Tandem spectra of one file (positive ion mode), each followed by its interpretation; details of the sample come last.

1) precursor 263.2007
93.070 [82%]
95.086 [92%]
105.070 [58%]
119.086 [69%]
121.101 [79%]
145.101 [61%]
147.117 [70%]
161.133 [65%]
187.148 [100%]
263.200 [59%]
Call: Ion formula C17H27O2+; adduct and structure open. Estimated probability 1.00. tR 604 s.
Peak formulas, by exact mass: 93.070: C7H9+ loss of C10H18O2 | 95.086: C7H11+ loss of C10H16O2 | 105.070: C8H9+ loss of C9H18O2 | 119.086: C9H11+ loss of C8H16O2 | 145.101: C11H13+ loss of C6H14O2 | 147.117: C11H15+ loss of C6H12O2 | 161.133: C12H17+ loss of C5H10O2 | 187.148: C14H19+ loss of C3H8O2 | 263.200: C17H27O2+ (precursor)

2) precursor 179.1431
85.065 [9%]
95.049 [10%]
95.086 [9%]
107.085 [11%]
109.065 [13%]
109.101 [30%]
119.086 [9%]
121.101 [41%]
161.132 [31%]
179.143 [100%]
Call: Ion formula C12H19O+; adduct and structure open. Estimated probability 1.00. tR 600 s.
Peak formulas, by exact mass: 85.065: C5H9O+ loss of C7H10 | 95.049: C6H7O+ loss of C6H12 | 95.086: C7H11+ loss of C5H8O | 107.085: C8H11+ loss of C4H8O | 109.065: C7H9O+ loss of C5H10 | 109.101: C8H13+ loss of C4H6O | 119.086: C9H11+ loss of C3H8O | 161.132: C12H17+ loss of H2O | 179.143: C12H19O+ (precursor)

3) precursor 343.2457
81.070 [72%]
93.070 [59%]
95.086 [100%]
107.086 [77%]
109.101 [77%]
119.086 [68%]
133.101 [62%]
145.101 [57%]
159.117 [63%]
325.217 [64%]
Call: C17H36NaO5+; most likely C17H36O5 as [M+Na]+. No structure assigned. Likely class: Organooxygen compounds. Another ion of the same compound would help confirm this. Estimated probability 0.92. tR 604 s.
Peak formulas, by exact mass: 81.070: C6H9+ | 93.070: C7H9+ | 95.086: C7H11+ | 107.086: C8H11+ | 109.101: C8H13+ | 119.086: C9H11+ | 133.101: C10H13+ | 145.101: C11H13+ loss of C6H23NaO5 | 159.117: C12H15+ loss of C5H21NaO5

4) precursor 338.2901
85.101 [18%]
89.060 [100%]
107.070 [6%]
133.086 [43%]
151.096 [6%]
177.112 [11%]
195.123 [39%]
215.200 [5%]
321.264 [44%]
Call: C17H40NO5+; most likely C17H36O5 as [M+NH4]+. No structure assigned. Estimated probability 1.00. tR 602 s.
Peak formulas, by exact mass: 85.101: C6H13+ | 107.070: C4H11O3+ | 151.096: C6H15O4+ loss of C11H25NO | 195.123: C8H19O5+ loss of C9H21N | 321.264: C17H37O5+ loss of NH3
Candidates for C17H36O5 [M+NH4]+, with the chance of each: 2-[2-[2-(2-nonoxyethoxy)ethoxy]ethoxy]ethanol, CCCCCCCCCOCCOCCOCCOCCO (0.34) | 2-[2-[2-[2-(7-methyloctoxy)ethoxy]ethoxy]ethoxy]ethanol, CC(C)CCCCCCOCCOCCOCCOCCO (0.06) | other (0.60)

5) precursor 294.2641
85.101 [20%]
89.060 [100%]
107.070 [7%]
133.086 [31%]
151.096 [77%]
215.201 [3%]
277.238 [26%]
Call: C15H36NO4+; most likely C15H32O4 as [M+NH4]+. No structure assigned. Likely class: Organooxygen compounds. Estimated probability 0.99. tR 602 s.
Peak formulas, by exact mass: 85.101: C6H13+ | 107.070: C4H11O3+ loss of C11H25NO | 151.096: C6H15O4+ loss of C9H21N | 277.238: C15H33O4+ loss of NH3
Candidates for C15H32O4 [M+NH4]+, with the chance of each: 2-[2-(2-nonoxyethoxy)ethoxy]ethanol, CCCCCCCCCOCCOCCOCCO (0.45) | 2-[2-[2-(7-methyloctoxy)ethoxy]ethoxy]ethanol, CC(C)CCCCCCOCCOCCOCCO (0.04) | other (0.51)

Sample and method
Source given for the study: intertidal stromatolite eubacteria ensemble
Instrument: Q Exactive
Preparation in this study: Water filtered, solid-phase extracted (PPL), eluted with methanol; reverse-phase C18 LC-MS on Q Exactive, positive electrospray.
Extract: methanol (100%)
Material: pool water (dissolved organic matter)
Method: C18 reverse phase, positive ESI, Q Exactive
Site: S4
Setting: stromatolite barrage pool
Data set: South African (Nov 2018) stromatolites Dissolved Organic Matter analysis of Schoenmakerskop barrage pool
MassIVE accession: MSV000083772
